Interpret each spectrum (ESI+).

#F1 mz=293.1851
m/z 86.097[235](C5H12N+)  120.081[999]  121.084[85]  146.118[336](C7H16NO2+)  233.165[36]  293.185[46](C16H25N2O3+ (precursor))
Call: C16H25N2O3+; most likely C16H24N2O3 as [M+H]+. No structure assigned. Class: Carboxylic acids and derivatives. RT = 171 s.
Chance of each structure for C16H24N2O3 [M+H]+: COC(=O)C(CC(C)C)NC(=O)C(N)Cc1ccccc1 (20%); other (80%)

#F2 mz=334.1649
m/z 70.065[102]  72.081[58]  84.081[64]  86.097[152]  95.085[40](C7H11+)  105.070[51](C8H9+)  107.049[264](C7H7O+)  109.101[87](C8H13+)  119.086[45](C9H11+)  120.081[83]  133.065[504](C9H9O+)  134.068[54]  140.071[340]  141.074[40]  145.065[85](C10H9O+)  149.060[56](C9H9O2+)  153.091[46](C9H13O2+)  161.060[61](C10H9O2+)  187.076[242](C12H11O2+)  205.086[130](C12H13O3+)  236.089[90]  239.106[54](C16H15O2+ loss of C2H9NO3)  263.107[178](C18H15O2+ loss of H9NO3)  271.169[154]  281.117[999](C18H17O3+ loss of 2 H2O + NH3)  282.120[234]  289.179[49]  307.190[43]
Call: Ion formula C18H24NO5+; adduct and structure open. RT = 167 s

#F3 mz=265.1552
m/z 55.055[53](C4H7+)  72.081[999](C4H10N+ valine immonium)  73.084[37]  100.076[100](C5H10NO+)  118.086[40]  120.081[104]  166.087[155](C9H12NO2+ loss of C5H9NO)  265.155[30](C14H21N2O3+ (precursor))
Call: Neutral formula C14H20N2O3 ([M+H]+); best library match Valylphenylalanine, SMILES C(c1ccccc1)C(NC(=O)C(N)C(C)C)C(=O)O. Class: Carboxylic acids and derivatives. RT = 142 s

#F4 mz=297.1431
m/z 70.065[49](C4H8N+)  72.081[38]  84.081[265](C5H10N+)  86.097[116](C5H12N+)  120.081[51]  126.092[43](C7H12NO+)  130.086[118](C6H12NO2+)  139.050[30]  144.081[205](C10H10N+)  150.092[224](C9H12NO+)  153.066[49](C7H9N2O2+)  192.102[999](C11H14NO2+)  193.106[110]  195.113[106](C10H15N2O2+)  209.128[34]  213.124[43](C10H17N2O3+ loss of C4H4O2)  237.124[235](C12H17N2O3+ loss of C2H4O2)  238.127[35]  255.134[433](C12H19N2O4+ loss of C2H2O)  256.137[62]  260.128[47]  278.139[33]  297.143[232](C14H21N2O5+ (precursor))
Call: C14H21N2O5+; most likely C14H20N2O5 as [M+H]+. No structure assigned. Class: Carboxylic acids and derivatives. RT = 164 s

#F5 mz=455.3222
m/z 70.065[798](C4H8N+)  71.069[31]  72.081[113](C4H10N+)  84.081[41](C5H10N+)  86.097[554](C5H12N+)  87.100[32]  110.071[32]  116.071[69](C5H10NO2+)  120.081[67]  132.102[33]  136.076[34]  183.149[105](C10H19N2O+)  199.181[142](C11H23N2O+)  211.144[46](C11H19N2O2+)  227.176[97](C12H23N2O2+)  229.155[999](C11H21N2O3+)  230.158[115]
Call: Ion formula C23H43N4O5+; adduct and structure open. Class: Polypeptides. RT = 169 s

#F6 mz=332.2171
m/z 60.045[108](C2H6NO+)  70.066[449](C4H8N+)  72.081[384](C4H10N+)  84.045[49](C4H6NO+)  84.081[171](C5H10N+)  85.029[55](C4H5O2+)  86.097[999](C5H12N+)  87.056[132](C3H7N2O+)  87.100[56]  110.071[127](C5H8N3+)  114.091[82](C6H12NO+)  116.071[94](C5H10NO2+)  120.081[421]  130.065[67](C9H8N+)  132.102[169](C6H14NO2+)  136.076[45](C8H10NO+)  146.118[507](C7H16NO2+)  149.060[650](C9H9O2+)  150.064[62]  156.077[100](C6H10N3O2+)  159.113[937](C7H15N2O2+)  160.117[71]  173.129[592](C8H17N2O2+)  187.108[231](C8H15N2O3+)  187.144[46](C9H19N2O2+)  201.123[138](C9H17N2O3+)  228.048[105]  314.160[46]
Call: C15H30N3O5+; most likely C15H29N3O5 as [M+H]+. No structure assigned. RT = 144 s.
Chance of each structure for C15H29N3O5 [M+H]+: Ser-Ile-Ile, CCC(C)C(NC(=O)C(NC(=O)C(N)CO)C(C)CC)C(=O)O (9%); Ser-Ile-Leu, CCC(C)C(NC(=O)C(N)CO)C(=O)NC(CC(C)C)C(=O)O (5%); other (86%)

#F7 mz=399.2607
m/z 70.066[847](C4H8N+)  71.069[31]  72.081[62](C4H10N+)  84.081[37]  86.097[290](C5H12N+)  116.071[57](C5H10NO2+)  120.081[45]  143.118[178](C7H15N2O+)  171.113[46](C8H15N2O2+)  183.149[37]  188.068[93]  229.155[999](C11H21N2O3+)  230.158[120]  253.152[63](C8H21N4O5+)
Call: C19H35N4O5+; most likely C19H34N4O5 as [M+H]+. No structure assigned. Class: Polypeptides. RT = 153 s.
Chance of each structure for C19H34N4O5 [M+H]+: CCC(C)C(NC(=O)CN)C(=O)NC(C(=O)N1CCCC1C(=O)O)C(C)CC (in silico) (7%); CCC(C)C(NC(=O)CN)C(=O)NC(CC(C)C)C(=O)N1CCCC1C(=O)O (in silico) (6%); other (87%)

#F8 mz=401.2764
m/z 70.066[246](C4H8N+)  72.081[390](C4H10N+)  84.081[55](C5H10N+)  86.097[999](C5H12N+)  87.100[59]  110.072[31]  116.071[49](C5H10NO2+)  120.081[42]  127.087[44](C6H11N2O+)  129.102[68]  132.102[48](C6H14NO2+)  143.118[111](C7H15N2O+)  171.113[99](C8H15N2O2+)  185.165[223](C10H21N2O+)  189.124[39]  199.181[71](C11H23N2O+)  213.160[100](C11H21N2O2+)  227.176[38]  229.155[58](C11H21N2O3+)  230.159[61]  231.171[71](C11H23N2O3+)  270.182[41](C13H24N3O3+)
Call: C19H37N4O5+; most likely C19H36N4O5 as [M+H]+. No structure assigned. Class: Polypeptides. RT = 146 s

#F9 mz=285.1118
m/z 70.066[31]  72.081[30]  86.097[56]  107.049[120](C7H7O+)  131.049[102](C9H7O+)  145.065[50](C10H9O+)  173.060[55](C11H9O2+)  179.085[37]  207.081[152](C15H11O+ loss of C2H6O3)  221.097[84](C16H13O+ loss of CH2O2 + H2O)  225.091[999](C15H13O2+ loss of C2H4O2)  226.095[194]  239.106[36]  249.091[121](C17H13O2+ loss of 2 H2O)  267.101[275](C17H15O3+ loss of H2O)  268.105[61]  285.111[116](C17H17O4+ (precursor))
Call: Ion formula C17H17O4+; adduct and structure open. RT = 167 s

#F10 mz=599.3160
m/z 70.065[461](C4H8N+)  72.081[141](C4H10N+)  84.045[47](C4H6NO+)  84.081[60](C5H10N+)  86.097[611](C5H12N+)  110.072[50](C5H8N3+)  116.071[77](C5H10NO2+)  120.081[144]  132.102[36]  136.076[52](C8H10NO+)  143.118[60](C7H15N2O+)  159.092[34]  166.087[33]  171.113[49](C8H15N2O2+)  183.149[63](C10H19N2O+)  201.124[37]  215.139[196]  229.155[44]  236.137[50]  272.160[73]  282.142[65]  293.158[51]  339.164[999]  340.168[141]  440.227[72]  486.232[589]  487.236[163]  599.317[772](C28H44N6NaO7+ (precursor))
Call: C28H44N6NaO7+; most likely C28H44N6O7 as [M+Na]+. No structure assigned. Class: Polypeptides. RT = 170 s

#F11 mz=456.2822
m/z 70.066[912](C4H8N+)  71.069[31]  72.081[98](C4H10N+)  84.045[33]  84.081[69](C5H10N+)  86.097[504](C5H12N+)  110.071[42](C5H8N3+)  116.071[68](C5H10NO2+)  120.081[114]  132.102[32]  136.076[59](C8H10NO+)  141.102[49](C7H13N2O+)  155.118[78](C8H15N2O+)  183.113[59](C9H15N2O2+)  183.149[56](C10H19N2O+)  200.140[313](C9H18N3O2+)  228.135[84](C10H18N3O3+)  229.155[999](C11H21N2O3+)  230.158[120]
Call: Ion formula C21H38N5O6+; adduct and structure open. Class: Polypeptides. RT = 144 s

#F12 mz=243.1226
m/z 86.097[44]  91.054[49](C7H7+)  117.070[54](C9H9+)  119.086[679](C9H11+)  120.089[71]  125.060[50](C7H9O2+)  133.101[162](C10H13+)  137.096[187](C9H13O+)  147.081[76](C10H11O+ loss of C2H8O4)  161.096[346](C11H13O+ loss of CH6O4)  162.100[44]  165.091[614](C10H13O2+ loss of C2H6O3)  166.095[72]  179.107[999](C11H15O2+ loss of CH2O2 + H2O)  180.110[134]  189.091[157](C12H13O2+ loss of 3 H2O)  207.102[181](C12H15O3+ loss of 2 H2O)  208.105[30]  225.113[132](C12H17O4+ loss of H2O)  243.123[44](C12H19O5+ (precursor))
Call: C12H19O5+; most likely C12H18O5 as [M+H]+. No structure assigned. RT = 139 s

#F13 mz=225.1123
m/z 91.054[113](C7H7+)  107.086[33]  109.101[42](C8H13+)  117.070[82](C9H9+)  119.086[999](C9H11+)  120.089[103]  125.060[56](C7H9O2+)  133.101[244](C10H13+ loss of C2H4O4)  137.096[293](C9H13O+ loss of C3H4O3)  147.081[78](C10H11O+ loss of C2H6O3)  161.096[349](C11H13O+ loss of CH2O2 + H2O)  162.100[46]  165.091[361](C10H13O2+ loss of C2H4O2)  166.095[41]  179.107[476](C11H15O2+ loss of CH2O2)  180.111[58]  189.091[80](C12H13O2+ loss of 2 H2O)  207.102[39]
Call: C12H17O4+; most likely C12H16O4 as [M+H]+. No structure assigned. RT = 139 s

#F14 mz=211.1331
m/z 69.070[133](C5H9+)  81.070[57](C6H9+)  85.065[47](C5H9O+)  91.054[90](C7H7+)  93.070[114](C7H9+)  95.049[35](C6H7O+)  105.034[33]  105.070[103](C8H9+)  107.086[69](C8H11+)  109.065[87](C7H9O+)  109.101[35](C8H13+)  119.086[46](C9H11+ loss of C3H8O3)  131.086[67](C10H11+ loss of C2H8O3)  133.101[999](C10H13+ loss of C2H6O3)  134.105[113]  137.060[92](C8H9O2+ loss of C4H10O)  147.117[242](C11H15+ loss of CH2O2 + H2O)  149.060[54]  151.076[38](C9H11O2+ loss of C3H8O)  151.112[807](C10H15O+ loss of C2H4O2)  152.115[92]  155.070[210](C8H11O3+ loss of C4H8)  165.128[62](C11H17O+ loss of CH2O2)  175.112[126](C12H15O+ loss of 2 H2O)  193.123[328](C12H17O2+ loss of H2O)  194.126[47]  211.133[228](C12H19O3+ (precursor))
Call: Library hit: Jasmonic acid; C12H18O3; [M+H]+; CCC=CCC1C(=O)CCC1CC(=O)O. Belongs to Lipids and lipid-like molecules / Fatty Acyls. RT = 138 s

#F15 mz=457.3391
m/z 70.065[99](C4H8N+)  72.081[182](C4H10N+)  86.097[999](C5H12N+)  87.100[45]  120.081[32]  185.165[280](C10H21N2O+)  199.181[105](C11H23N2O+)  213.160[253](C11H21N2O2+)  214.164[33]  227.176[89](C12H23N2O2+)  231.171[58](C11H23N2O3+)  245.186[208](C12H25N2O3+)  326.243[31]
Call: C23H45N4O5+; most likely C23H44N4O5 as [M+H]+. No structure assigned. RT = 173 s

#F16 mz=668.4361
m/z 70.066[290](C4H8N+)  72.081[126](C4H10N+)  86.097[415](C5H12N+)  120.081[48]  130.050[52](C5H8NO3+)  147.077[240](C5H11N2O3+)  185.165[284](C10H21N2O+)  213.160[522](C11H21N2O2+)  214.164[49]  227.103[58]  244.129[999]  245.133[106]  281.222[42](C16H29N2O2+)  326.244[218](C17H32N3O3+)  327.247[40]  343.198[42](C15H27N4O5+)  425.314[37]
Call: C32H58N7O8+; most likely C32H57N7O8 as [M+H]+. No structure assigned. RT = 150 s

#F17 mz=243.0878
m/z 172.087[146](C10H10N3+ loss of C2HNO2)  173.091[16]  174.102[9]  190.098[7]  198.066[18](C11H8N3O+ loss of CH3NO)  200.082[36](C11H10N3O+ loss of HNCO)  216.077[136](C11H10N3O2+ loss of HCN)  217.080[17]  218.093[8]  243.088[999](C12H11N4O2+ (precursor))
Call: Level 2: lumichrome | C12H10N4O2 | [M+H]+ | Cc1cc2nc3[nH]c(=O)[nH]c(=O)c3nc2cc1C. Class: Organoheterocyclic compounds > Pteridines and derivatives. RT = 164 s

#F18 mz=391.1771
m/z 57.070[33](C4H9+)  70.066[46](C4H8N+)  71.086[50](C5H11+)  86.097[255](C5H12N+)  120.081[156]  130.065[389](C9H8N+ indolylmethyl (quinolinium))  131.069[33]  132.081[203](C9H10N+)  144.081[128](C10H10N+)  149.023[343](C8H5O3+)  159.092[999](C10H11N2+ tryptophan immonium)  160.096[100]  167.034[35]  170.060[296](C11H8NO+)  171.064[35]  188.071[98](C11H10NO2+)  199.180[40]  205.097[39](C11H13N2O2+)  215.082[55](C12H11N2O2+)  217.097[88](C12H13N2O2+)  233.165[78]  243.077[46](C13H11N2O3+)  245.092[517](C13H13N2O3+)  246.095[75]  279.170[31]  374.151[90](C22H20N3O3+ loss of NH3)  375.154[30]  391.176[38](C22H23N4O3+ (precursor))
Call: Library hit: H-trp-trp-oh; C22H22N4O3; [M+H]+; C(c1c[nH]c2ccccc12)C(NC(=O)C(N)Cc1c[nH]c2ccccc12)C(=O)O. Compound class: Carboxylic acids and derivatives. RT = 166 s

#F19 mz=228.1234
m/z 69.070[38]  114.055[294](C5H8NO2+)  126.055[134](C6H8NO2+)  140.071[35]  182.118[999](C10H16NO2+ loss of CH2O2)  183.121[126]
Call: C11H18NO4+; most likely C11H17NO4 as [M+H]+. No structure assigned. Class: Carboxylic acids and derivatives. RT = 168 s.
Chance of each structure for C11H17NO4 [M+H]+: 2-(2,6-dioxopiperidin-1-yl)-4-methylpentanoic acid, CC(C)CC(C(=O)O)N1C(=O)CCCC1=O (15%); 2-(2,6-dioxopiperidin-1-yl)-3-methylpentanoic acid, CCC(C)C(C(=O)O)N1C(=O)CCCC1=O (14%); 2-(2,6-dioxopiperidin-1-yl)hexanoic acid, CCCCC(C(=O)O)N1C(=O)CCCC1=O (8%); other (63%)

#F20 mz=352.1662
m/z 70.066[31]  86.097[41]  120.081[148]  130.065[344](C9H8N+ indolylmethyl (quinolinium))  132.081[220](C9H10N+)  144.081[423](C10H10N+)  145.085[40]  146.060[112](C9H8NO+)  159.092[999](C10H11N2+ tryptophan immonium)  160.095[103]  170.060[218](C11H8NO+)  335.139[370](C20H19N2O3+ loss of NH3)  336.143[85]
Call: Trp-Phe, C20H21N3O3, [M+H]+, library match (level 2). SMILES NC(Cc1c[nH]c2ccccc12)C(=O)NC(Cc1ccccc1)C(=O)O. Class: Organic acids and derivatives > Carboxylic acids and derivatives. RT = 160 s

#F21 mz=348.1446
m/z 70.066[55]  86.097[60]  107.049[555](C7H7O+)  108.053[35]  173.060[41](C11H9O2+)  189.055[115](C11H9O3+)  225.091[608](C15H13O2+)  226.095[102]  249.091[55](C17H13O2+ loss of CH9NO4)  267.101[370](C17H15O3+ loss of CH7NO3)  268.104[75]  285.112[999](C17H17O4+ loss of CH5NO2)  286.115[197]  295.096[131](C18H15O4+ loss of 2 H2O + NH3)  313.107[33]
Call: C18H22NO6+; most likely C18H18O6 as [M+NH4]+. No structure assigned. RT = 167 s

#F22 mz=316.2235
m/z 70.066[98](C4H8N+)  72.081[55](C4H10N+)  84.081[49](C5H10N+)  86.097[999](C5H12N+)  87.100[55]  105.034[33]  116.071[31]  120.081[39]  132.102[140](C6H14NO2+)  149.060[200](C9H9O2+)  150.064[31]  156.139[39]  157.134[640](C8H17N2O+)  158.118[53](C8H16NO2+)  158.137[64]  185.129[286](C9H17N2O2+)  203.140[64](C9H19N2O3+)
Call: C15H30N3O4+; most likely C15H29N3O4 as [M+H]+. No structure assigned. RT = 141 s.
Chance of each structure for C15H29N3O4 [M+H]+: Ala-Ile-Ile, CCC(C)C(NC(=O)C(NC(=O)C(C)N)C(C)CC)C(=O)O (8%); Ala-Ile-Leu, CCC(C)C(NC(=O)C(C)N)C(=O)NC(CC(C)C)C(=O)O (6%); Ala-Leu-Ile, CCC(C)C(NC(=O)C(CC(C)C)NC(=O)C(C)N)C(=O)O (5%); Ala-Leu-Leu, CC(C)CC(NC(=O)C(CC(C)C)NC(=O)C(C)N)C(=O)O (3%); other (78%)

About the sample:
Sample origin: Mus musculus
Mass spectrometer: QExactive
Sample: strain: DBA/2J; time: 2 weeks; material: feces
Title: Mouse Paroxetine administration
Accession: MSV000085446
